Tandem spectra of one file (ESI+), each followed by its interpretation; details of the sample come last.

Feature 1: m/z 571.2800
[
135.044;6 "C8H7O2+"
201.056;43 "C12H9O3+"
202.058;6
286.145;100 "C17H20NO3+"
287.148;20
288.150;3
]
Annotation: The ion is C34H39N2O6+. (p = 1.00). Retention 383 s.

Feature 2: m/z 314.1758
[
103.055;32 "C8H7+"
104.058;4
131.050;100 "C9H7O+"
132.053;10
135.044;9 "C8H7O2+"
138.092;23 "C8H12NO+"
139.096;2
141.071;7 "C11H9+"
153.113;4
161.060;28 "C10H9O2+"
162.064;4
169.065;8 "C12H9O+"
171.080;2
187.075;3
199.075;4 "C13H11O2+"
201.091;3
227.070;4
229.085;2
314.175;11 "C19H24NO3+ (precursor)"
]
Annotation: The ion is C19H24NO3+. (p = 1.00). Retention 414 s.

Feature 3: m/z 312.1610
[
103.055;8 "C8H7+"
112.076;4 "C6H10NO+"
115.054;5 "C9H7+"
131.050;13 "C9H7O+"
138.091;5 "C8H12NO+"
141.071;100 "C11H9+"
142.074;10
159.044;4 "C10H7O2+"
161.060;5 "C10H9O2+"
164.107;3
169.066;94 "C12H9O+"
170.069;11
171.078;2
185.059;2
197.061;26 "C13H9O2+"
198.064;3
199.076;23 "C13H11O2+"
200.078;4
227.071;40 "C14H11O3+"
228.074;6
312.160;3 "C19H22NO3+ (precursor)"
]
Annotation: The ion is C19H22NO3+. Class: Benzodioxoles. (p = 1.00). Retention 420 s.

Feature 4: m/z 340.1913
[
103.055;43 "C8H7+"
104.058;6
112.077;60 "C6H10NO+"
113.078;7
131.049;100 "C9H7O+"
132.053;12
135.044;5 "C8H7O2+"
136.074;6
137.084;5
138.092;27 "C8H12NO+"
152.107;3
161.060;34 "C10H9O2+"
162.060;4
162.127;3
164.107;32 "C10H14NO+"
165.110;3
178.122;12 "C11H16NO+"
179.130;46
180.132;6
296.297;3
340.191;25 "C21H26NO3+ (precursor)"
]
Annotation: The ion is C21H26NO3+. Class: Benzodioxoles. (p = 0.99). Retention 454 s.

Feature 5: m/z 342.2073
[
98.099;5
103.054;6 "C8H7+"
107.087;3
112.078;6
124.112;3 "C8H14N+"
129.071;4 "C10H9+"
131.049;17 "C9H7O+"
135.045;100 "C8H7O2+"
136.047;7
138.091;6 "C8H12NO+ from *C=CC(=O)N1CCCCC1"
140.107;6 "C8H14NO+ from *C=CC(=O)N1CCCCC1"
145.064;3
151.099;2
152.109;3
153.117;3
157.065;5 "C11H9O+"
159.046;3 "C10H7O2+"
161.060;10 "C10H9O2+ from *CC=Cc1ccc2c(c1)OCO2"
171.119;3
173.065;2
175.075;2 "C11H11O2+ from *CCC=Cc1ccc2c(c1)OCO2"
187.077;3 "C12H11O2+"
189.091;4 "C12H13O2+ from *CCCC=Cc1ccc2c(c1)OCO2"
199.112;10 "C14H15O+"
215.103;2
220.167;4
229.121;15 "C15H17O2+ from *C=CCCCCC=Cc1ccc2c(c1)OCO2"
314.210;3 "C20H28NO2+"
342.207;30 "C21H28NO3+ (precursor)"
]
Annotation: Putatively Pipernonaline (C21H27NO3, [M+H]+): C(=O)(C=CCCCCC=Cc1ccc2c(c1)OCO2)N1CCCCC1. Retention 465 s.

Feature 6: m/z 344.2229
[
98.098;2 "C6H12N+"
112.076;11 "C6H10NO+ from *C(=O)N1CCCCC1"
135.045;100 "C8H7O2+"
136.048;7
145.063;2
154.124;4 "C9H16NO+ from *CCCC(=O)N1CCCCC1"
222.185;7 "C14H24NO+ from *C=CCCCCCCC(=O)N1CCCCC1"
344.222;20 "C21H30NO3+ (precursor)"
]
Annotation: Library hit: Piperolein B; C21H29NO3; [M+H]+; O=C(CCCCCCC=Cc1ccc2c(c1)OCO2)N1CCCCC1. Retention 480 s.

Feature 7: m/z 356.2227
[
103.055;11 "C8H7+"
104.058;4
105.067;5
123.044;4
128.110;3
131.050;27 "C9H7O+"
133.067;4
133.101;5 "C10H13+"
135.045;100 "C8H7O2+"
135.083;3
135.116;4
136.048;11
145.066;9 "C10H9O+"
161.059;11 "C10H9O2+"
173.060;4 "C11H9O2+"
175.077;4 "C11H11O2+"
183.080;3
185.093;7
187.078;4 "C12H11O2+"
189.090;4
215.106;4
227.106;4 "C15H15O2+"
255.138;4
324.322;5
353.357;8
354.355;30
356.222;5 "C22H30NO3+ (precursor)"
]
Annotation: The ion is C22H30NO3+. (p = 1.00). Retention 483 s.

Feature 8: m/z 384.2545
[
103.055;6 "C8H7+"
107.051;3 "C7H7O+"
110.059;2 "C6H8NO+"
117.070;3 "C9H9+"
123.044;4 "C7H7O2+"
131.050;18 "C9H7O+"
132.052;2
133.066;4 "C9H9O+"
135.045;100 "C8H7O2+"
136.049;8
143.048;3
145.066;4 "C10H9O+"
149.061;5 "C9H9O2+"
152.108;3
157.066;4 "C11H9O+"
159.044;3 "C10H7O2+"
161.061;11 "C10H9O2+"
163.077;4 "C10H11O2+"
171.078;4
173.060;3 "C11H9O2+"
175.077;5 "C11H11O2+"
187.075;7 "C12H11O2+"
283.168;6 "C19H23O2+"
311.164;3
384.253;15 "C24H34NO3+ (precursor)"
]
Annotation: Putatively guineensine (C24H33NO3, [M+H]+): CC(C)CNC(=O)C=CC=CCCCCCCC=Cc1ccc2c(c1)OCO2 Chain isomers are possible. Retention 527 s.

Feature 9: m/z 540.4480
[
113.133;5 "C8H17+"
127.148;5 "C9H19+"
133.086;100
177.113;64
178.118;7
195.125;14
197.228;11 "C14H29+"
198.230;5
221.137;9
283.176;7 "C12H27O7+"
285.283;12
309.197;9
327.205;36 "C14H31O8+"
328.208;5
329.306;7
457.349;51
458.353;25
459.352;6
523.417;22
524.421;8
]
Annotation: C28H62NO8+; most likely C28H58O8 as [M+NH4]+. No structure assigned. (p = 0.98). Retention 567 s.
Ranked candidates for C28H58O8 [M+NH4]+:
CCCCCCCCCCCCCCOCCOCCOCCOCCOCCOCCOCCO (0.49)
other (0.51)

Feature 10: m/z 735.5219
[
177.112;1 "C8H17O4+"
184.080;1
735.522;100 "C37H76NaO12+ (precursor)"
]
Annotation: C37H76NaO12+; most likely C37H76O12 as [M+Na]+. No structure assigned. Class: Organooxygen compounds. Another ion of the same compound would help confirm this. (p = 0.90). Retention 585 s.

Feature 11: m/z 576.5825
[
199.135;2
282.279;26 "C18H36NO+"
283.281;3
295.311;47 "C19H39N2+"
296.314;12
576.583;100 "C37H74N3O+ (precursor)"
]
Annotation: C37H74N3O+; most likely C37H74N3O as [M]+. No structure assigned. Class: Fatty Acyls. (p = 0.93). Retention 683 s.
Ranked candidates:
CCCCCCCCCCCCCCCC(=O)NCC[N+]1(C)CCN=C1CCCCCCCCCCCCCCC as [M]+ (0.31)
CCCCCCCCCCCCCCCC(=O)NCC[N+]1(CC)CCN=C1CCCCCCCCCCCCCC as [M]+ (in silico) (0.07)
CCCCCCCCCCCCCCCCC1=NCCN1CCNC(=O)CCCCCCCCCCCCCCC as [M+H]+ (0.05)
other (0.57)

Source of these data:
Species named by the depositors: Homo sapiens
Mass spectrometer: maXis
Sample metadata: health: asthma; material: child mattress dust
Dataset: Mattress Dust
